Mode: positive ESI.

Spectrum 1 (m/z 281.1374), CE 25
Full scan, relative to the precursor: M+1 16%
107.0852:14[C8H11+] 113.0742:4 129.0541:8[C6H9O3+] 135.0800:52[C9H11O+] 147.0636:7[C6H11O4+] 176.2146:4 178.0891:4 179.2119:4 189.2450:4 207.1365:6[C13H19O2+] 219.2067:5 281.1378:100[C15H21O5+ precursor]
Call: Ion formula C15H21O5+; adduct and structure open. (p = 0.99). Retention 2.7 min.
Structure candidates for C15H22O6 [M+H-H2O]+, most likely first: Cc1ccc(C2OC(CO)C(O)C(C(O)CO)O2)cc1C 0.10; Cc1ccc(C2OCC(O)C(C(O)C(O)CO)O2)cc1C 0.05; not listed 0.85

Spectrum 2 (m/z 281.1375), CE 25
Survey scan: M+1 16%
107.0849:11[C8H11+] 111.0432:4[C6H7O2+] 129.0546:7[C6H9O3+] 135.0799:58[C9H11O+] 147.0642:8[C6H11O4+] 162.9396:3 195.1381:3 242.8450:3 281.1376:100[C15H21O5+ precursor]
Call: Ion formula C15H21O5+; adduct and structure open. (p = 0.99). Retention 2.8 min.
Structure candidates for C15H22O6 [M+H-H2O]+, most likely first: Cc1ccc(C2OC(CO)C(O)C(C(O)CO)O2)cc1C 0.10; Cc1ccc(C2OCC(O)C(C(O)C(O)CO)O2)cc1C 0.05; not listed 0.85

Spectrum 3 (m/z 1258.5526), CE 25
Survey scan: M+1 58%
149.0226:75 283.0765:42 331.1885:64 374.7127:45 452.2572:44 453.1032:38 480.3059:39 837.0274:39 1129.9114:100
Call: Unknown. Retention 10.6 min.

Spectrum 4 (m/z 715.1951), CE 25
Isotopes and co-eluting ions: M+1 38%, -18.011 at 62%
121.0278:100[C7H5O2+] 197.9496:11 375.1679:11 404.9215:11 569.9783:11 697.1831:72[C32H33BrF3N8O2+] 698.1880:17
Call: C32H35BrF3N8O3+ fits the precursor and fragments; [M+H]+ of C32H34BrF3N8O3. Structure not assigned. Retention 12.5 min.

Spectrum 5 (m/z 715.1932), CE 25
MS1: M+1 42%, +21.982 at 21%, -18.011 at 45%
121.0278:100 131.9645:12 176.2096:15 216.1654:13 221.7801:15 257.9535:16 292.9896:14 347.1282:15 432.4009:14 487.2588:14 609.6703:16 610.7665:17 697.1806:88[C29H32ClF2N6O10+] 698.1893:22[C29H33ClF2N6O10+•]
Call: Formula only (level 4): C29H33ClF2N6O11, [M+H]+. Retention 15.2 min.

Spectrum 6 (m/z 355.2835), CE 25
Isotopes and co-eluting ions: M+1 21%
127.1108:3[C8H15O+] 145.1212:3[C8H17O2+] 155.1425:3[C10H19O+] 173.1537:3[C10H21O2+] 187.1695:3 205.1795:2[C11H25O3+] 311.1570:2 345.0686:3 355.2835:100[C21H39O4+ precursor]
Call: Ion formula C21H39O4+; adduct and structure open. (p = 0.92). Retention 16.7 min.

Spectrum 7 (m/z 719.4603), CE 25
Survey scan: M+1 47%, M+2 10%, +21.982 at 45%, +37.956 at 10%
120.9655:10 148.0908:8 167.9081:7 259.8758:6 389.6746:8 389.9023:8 392.2677:7 421.5074:7 444.5463:8 452.1764:8 599.5026:51 600.5047:19 621.4840:100[C39H66NaO4+] 622.4846:32 644.5477:8 647.6951:7 669.0344:8 719.4587:91[C39H69NaO8P+ precursor]
Call: C39H69NaO8P+; most likely C39H69O8P as [M+Na]+. No structure assigned. Likely class: Glycerophospholipids. (p = 0.93). Retention 16.9 min.

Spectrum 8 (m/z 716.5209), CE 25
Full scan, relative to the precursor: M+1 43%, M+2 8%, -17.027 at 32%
106.8683:3 121.0279:17[C7H5O2+] 160.8247:2 161.8143:3 334.3357:3 373.4130:3 463.6924:4 467.4294:3 601.5175:100 697.1826:21 698.1837:10
Call: Ion formula C39H75NO8P+; adduct and structure open. Likely class: Glycerophospholipids. (p = 0.91). Retention 17.9 min.

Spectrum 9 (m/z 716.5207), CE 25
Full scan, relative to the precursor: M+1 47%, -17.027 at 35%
108.9285:3 121.0279:20[C7H5O2+] 206.1825:3 237.2723:3 263.2384:3 315.0332:4 356.8246:3 358.2123:4 423.4651:4 601.5167:100 607.3733:3 697.1840:19 698.1884:8 699.1696:4
Call: Ion formula C39H75NO8P+; adduct and structure open. Likely class: Glycerophospholipids. (p = 0.91). Retention 17.9 min.

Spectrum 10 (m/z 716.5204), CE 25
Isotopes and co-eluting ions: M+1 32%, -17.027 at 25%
121.0282:43[C7H5O2+] 125.9536:7 132.0836:6 141.0824:7 171.0565:7 171.9629:7[CH3NO7P+] 213.0052:6 485.2373:8 548.9607:6 601.5176:100 647.5526:7 697.1846:25 698.1842:18 708.9700:8
Call: Ion formula C39H75NO8P+; adduct and structure open. Likely class: Glycerophospholipids. (p = 0.91). Retention 18.1 min.

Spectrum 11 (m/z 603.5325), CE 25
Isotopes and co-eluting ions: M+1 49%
109.1007:4[C8H13+] 111.1161:2[C8H15+] 121.1008:3[C9H13+] 123.1168:2[C9H15+] 125.8872:1 135.1166:3[C10H15+] 149.1323:2[C11H17+] 151.1460:1 172.9326:1 173.1326:1[C13H17+] 210.1710:1 247.2411:2[C18H31+] 265.2516:5[C18H33O+] 296.3142:1 325.8403:1 378.9735:1 599.8944:1 603.5334:100[C39H71O4+ precursor]
Call: Ion formula C39H71O4+; adduct and structure open. (p = 0.92). Retention 18.7 min.

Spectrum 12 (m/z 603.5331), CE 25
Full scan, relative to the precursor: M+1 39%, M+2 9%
109.1008:4[C8H13+] 111.1171:1[C8H15+] 121.1012:3[C9H13+] 123.1161:1[C9H15+] 135.1165:3[C10H15+] 137.1328:1 149.1316:2[C11H17+] 247.2415:2[C18H31+] 265.2515:5[C18H33O+] 425.9913:1 603.5333:100[C39H71O4+ precursor]
Call: Ion formula C39H71O4+; adduct and structure open. Likely class: Glycerolipids. (p = 1.00). Retention 18.8 min.

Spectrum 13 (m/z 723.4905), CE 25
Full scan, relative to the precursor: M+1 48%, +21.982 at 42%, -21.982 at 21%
116.9050:8 120.1636:7 120.9658:13 160.9543:8 178.8139:7 233.1573:7 264.2714:7 347.7901:8 409.3141:6 517.9220:6 549.7135:7 603.5321:46 604.5385:19 623.4958:10 625.5143:85[C39H70NaO4+] 626.5132:31 721.4727:8 723.4910:100[C39H73NaO8P+ precursor]
Call: C39H73NaO8P+; most likely C39H73O8P as [M+Na]+. No structure assigned. Likely class: Glycerophospholipids. (p = 0.92). Retention 19.3 min.

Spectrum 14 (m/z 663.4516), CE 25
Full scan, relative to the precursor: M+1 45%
439.2026:16 495.2651:96 551.3276:82 555.3212:3 567.3224:3 607.3899:86[C38H56O4P+] 663.4522:100[C42H64O4P+ precursor]
Call: [M+H]+, C42H63O4P, CC(C)(C)c1ccc(OP(=O)(Oc2ccc(C(C)(C)C)cc2C(C)(C)C)Oc2ccc(C(C)(C)C)cc2C(C)(C)C)c(C(C)(C)C)c1, Tris(2,4-di-tert-butylphenyl)phosphate [level 2] Regioisomers cannot be ruled out by MS2. Compound class: Organic acids and derivatives / Organic phosphoric acids and derivatives. Retention 20.0 min.

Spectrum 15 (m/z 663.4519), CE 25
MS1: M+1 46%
439.2019:19[C26H32O4P+] 495.2647:96[C30H40O4P+] 551.3268:92[C34H48O4P+] 567.3231:2 607.3893:97[C38H56O4P+] 611.3846:3 623.3848:5 663.4515:100[C42H64O4P+ precursor]
Call: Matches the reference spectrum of Tris(2,4-di-tert-butylphenyl)phosphate. Formula C42H63O4P, ion [M+H]+, structure CC(C)(C)c1ccc(OP(=O)(Oc2ccc(C(C)(C)C)cc2C(C)(C)C)Oc2ccc(C(C)(C)C)cc2C(C)(C)C)c(C(C)(C)C)c1. Stereochemistry is not determined. Compound class: Organic acids and derivatives / Organic phosphoric acids and derivatives. Retention 20.1 min.

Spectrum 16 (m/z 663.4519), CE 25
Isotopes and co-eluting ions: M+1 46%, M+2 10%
495.2651:6 551.3270:37[C34H48O4P+] 552.3314:5 607.3895:48[C38H56O4P+] 608.3928:8 663.4518:100[C42H64O4P+ precursor]
Call: C42H63O4P, [M+H]+: Tris(2,4-di-tert-butylphenyl)phosphate or an isomer (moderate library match). O=P(Oc1ccc(C(C)(C)C)cc1C(C)(C)C)(Oc1ccc(C(C)(C)C)cc1C(C)(C)C)Oc1ccc(C(C)(C)C)cc1C(C)(C)C. Compound class: Organic acids and derivatives > Organic phosphoric acids and derivatives. Retention 20.4 min.

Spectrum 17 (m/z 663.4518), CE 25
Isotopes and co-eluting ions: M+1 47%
439.2035:1 495.2646:7[C30H40O4P+] 551.3272:36[C34H48O4P+] 552.3303:7 607.3894:46[C38H56O4P+] 608.3929:11 663.4519:100[C42H64O4P+ precursor]
Call: [M+H]+ of C42H63O4P. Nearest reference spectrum Tris(2,4-di-tert-butylphenyl)phosphate, C(C)(C)(C)c1cc(C(C)(C)C)ccc1OP(=O)(Oc1ccc(C(C)(C)C)cc1C(C)(C)C)Oc1ccc(C(C)(C)C)cc1C(C)(C)C; the fit is partial, so an isomer is as likely. Class: Organic phosphoric acids and derivatives. Retention 20.5 min.

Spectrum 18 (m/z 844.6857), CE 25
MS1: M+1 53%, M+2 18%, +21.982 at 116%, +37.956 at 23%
154.1743:8 187.0619:9 221.8311:8 262.2515:14[C18H32N+] 326.3369:8 345.0906:7 378.7486:7 395.9539:7 450.8135:8 500.8394:7 512.9633:9 646.6097:15[C42H80NO3+] 664.6212:100[C42H82NO4+] 682.6319:84[C42H84NO5+] 708.3378:8
Call: C48H94NO10+; most likely C48H93NO10 as [M+H]+. No structure assigned. Likely class: Sphingolipids. (p = 0.96). Retention 21.2 min.

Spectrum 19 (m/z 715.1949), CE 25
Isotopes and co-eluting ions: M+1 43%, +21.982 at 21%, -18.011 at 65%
121.0280:100 128.1297:11 292.7353:14 365.2820:13 475.2682:14[C30H37NO4+•] 504.6142:12 594.6957:12 695.2620:12 697.1840:94[C31H35F2N2O12S+] 698.1799:15
Call: Best formula C31H36F2N2O13S as [M+H]+; not identified further. Retention 21.9 min.

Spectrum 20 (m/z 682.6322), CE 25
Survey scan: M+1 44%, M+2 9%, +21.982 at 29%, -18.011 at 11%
144.9680:4 159.9501:4 234.2102:4 262.0438:4 262.2533:17 280.2635:23 298.2719:11[C18H36NO2+] 321.6610:4 332.0550:5 339.3350:4 526.3808:5 646.6123:16 664.6211:100[C42H82NO4+] 665.6261:31 682.6329:60[C42H84NO5+ precursor]
Call: C42H84NO5+; most likely C42H83NO5 as [M+H]+. No structure assigned. Likely class: Sphingolipids. (p = 0.95). Retention 22.2 min.

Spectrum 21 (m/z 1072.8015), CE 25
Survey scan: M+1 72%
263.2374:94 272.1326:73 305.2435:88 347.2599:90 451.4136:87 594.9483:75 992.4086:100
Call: Unassigned. Retention 23.2 min.

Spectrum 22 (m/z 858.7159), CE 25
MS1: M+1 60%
135.1162:5[C10H15+] 147.1160:6[C11H15+] 149.1322:3 161.1315:6[C12H17+] 175.1474:3 189.1625:3 203.1791:2 243.2089:3 257.2258:3 391.2831:6[C24H39O4+] 397.3815:100[C29H49+] 409.2937:5[C24H41O5+] 647.4740:3
Call: [M+NH4]+ of C53H92O7: Sitoindoside II, CCCCCCCCC=CCCCCCCCC(=O)OCC1OC(OC2CCC3(C)C(=CCC4C3CCC3(C)C(C(C)CCC(CC)C(C)C)CCC43)C2)C(O)C(O)C1O, or an isomer much like it. Likely class: Steroids and steroid derivatives. (p = 0.95). Retention 23.7 min.
Structure candidates for C53H92O7 [M+NH4]+, most likely first: Sitoindoside II, CCCCCCCCC=CCCCCCCCC(=O)OCC1OC(OC2CCC3(C)C(=CCC4C3CCC3(C)C(C(C)CCC(CC)C(C)C)CCC43)C2)C(O)C(O)C1O 0.45; not listed 0.55

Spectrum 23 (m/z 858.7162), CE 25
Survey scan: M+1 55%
135.1161:6[C10H15+] 147.1165:6[C11H15+] 149.1321:4 161.1321:7[C12H17+] 175.1474:2 189.1626:3 203.1817:3 243.2103:5[C18H27+] 285.2531:2 391.2850:5 397.3815:100[C29H49+] 409.2933:7[C24H41O5+] 647.4717:6
Call: [M+NH4]+ of C53H92O7: Sitoindoside II, CCCCCCCCC=CCCCCCCCC(=O)OCC1OC(OC2CCC3(C)C(=CCC4C3CCC3(C)C(C(C)CCC(CC)C(C)C)CCC43)C2)C(O)C(O)C1O, or an isomer much like it. Likely class: Steroids and steroid derivatives. (p = 0.95). Retention 23.8 min.
Structure candidates for C53H92O7 [M+NH4]+, most likely first: Sitoindoside II, CCCCCCCCC=CCCCCCCCC(=O)OCC1OC(OC2CCC3(C)C(=CCC4C3CCC3(C)C(C(C)CCC(CC)C(C)C)CCC43)C2)C(O)C(O)C1O 0.45; not listed 0.55

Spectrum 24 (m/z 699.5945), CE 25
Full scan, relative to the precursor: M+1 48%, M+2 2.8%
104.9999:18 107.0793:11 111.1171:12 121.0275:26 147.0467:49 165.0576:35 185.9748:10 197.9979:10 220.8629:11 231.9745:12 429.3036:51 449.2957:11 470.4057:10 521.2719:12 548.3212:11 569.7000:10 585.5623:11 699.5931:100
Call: Not annotated. Retention 24.1 min.

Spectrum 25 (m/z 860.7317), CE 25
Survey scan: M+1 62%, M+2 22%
123.1156:2 127.0381:3 135.1162:3[C10H15+] 147.1159:6[C11H15+] 149.1320:2 161.1317:8[C12H17+] 175.1469:2[C13H19+] 215.1797:2 243.2095:3[C18H27+] 267.2682:2 397.3810:100[C29H49+] 411.3091:5[C24H43O5+] 429.3180:11[C24H45O6+] 795.3816:2
Call: [M+NH4]+ of C53H94O7; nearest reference CCCCCCCCCCCCCCCCCC(=O)OCC1OC(OC2CCC3(C)C(=CCC4C3CCC3(C)C(C(C)CCC(CC)C(C)C)CCC43)C2)C(O)C(O)C1O, or a close isomer. Chain isomers are possible. Class: Steroids and steroid derivatives. Retention 24.4 min.

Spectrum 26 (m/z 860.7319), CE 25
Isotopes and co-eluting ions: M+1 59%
127.0376:2 135.1166:4[C10H15+] 147.1161:5[C11H15+] 161.1318:7[C12H17+] 175.1471:3[C13H19+] 203.1790:4[C15H23+] 243.2081:3 287.2747:2 397.3813:100[C29H49+] 411.3106:4 429.3187:10[C24H45O6+]
Call: C53H94O7, [M+NH4]+: CCCCCCCCCCCCCCCCCC(=O)OCC1OC(OC2CCC3(C)C(=CCC4C3CCC3(C)C(C(C)CCC(CC)C(C)C)CCC43)C2)C(O)C(O)C1O or an isomer (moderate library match). Branching and double-bond position are not determined by this spectrum. Belongs to Steroids and steroid derivatives. Retention 24.6 min.

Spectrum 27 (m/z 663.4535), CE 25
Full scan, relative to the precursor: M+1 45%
100.8754:18 114.1374:20 127.0104:18 367.8113:19 392.0846:21 495.2625:83[C30H40O4P+] 541.9349:22 551.3252:75[C34H48O4P+] 597.7563:21 602.1489:23 607.3880:65[C38H56O4P+] 661.4327:34 663.4470:100[C42H64O4P+ precursor]
Call: Ion formula C42H64O4P+; adduct and structure open. (p = 0.92). Retention 25.5 min.
Structure candidates for C42H63O4P [M+H]+, most likely first: Tris(2,4-di-tert-butylphenyl)phosphate, CC(C)(C)c1ccc(OP(=O)(Oc2ccc(C(C)(C)C)cc2C(C)(C)C)Oc2ccc(C(C)(C)C)cc2C(C)(C)C)c(C(C)(C)C)c1 0.31; not listed 0.69

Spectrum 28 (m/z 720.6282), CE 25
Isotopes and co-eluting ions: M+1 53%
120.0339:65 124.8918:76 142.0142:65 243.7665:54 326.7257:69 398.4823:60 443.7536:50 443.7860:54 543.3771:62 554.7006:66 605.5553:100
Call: Not annotated. Retention 25.6 min.

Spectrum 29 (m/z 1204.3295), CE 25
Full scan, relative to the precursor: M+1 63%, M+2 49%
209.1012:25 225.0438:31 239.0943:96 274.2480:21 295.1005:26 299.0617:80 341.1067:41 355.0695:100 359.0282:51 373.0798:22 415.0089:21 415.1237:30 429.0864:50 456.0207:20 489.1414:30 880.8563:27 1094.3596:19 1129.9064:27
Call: Unknown. Retention 25.7 min.

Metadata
Species: Hevea confusa
MS platform: Thermo LTQ XL
Study design: Latex lipidomes of six Hevea species and varieties were compared to find lipid differences that may underlie latex properties. H. brasiliensis was compared with related Hevea species, using three biological replicates per sample.
Run details: method: positive mode, reversed phase C18; material: latex; chromatography: Reversed phase; CERI L-column3 C18 Metal-Free column (100 x 2mm, 2µm); sample source: Latex; species: H. confusa
Dataset: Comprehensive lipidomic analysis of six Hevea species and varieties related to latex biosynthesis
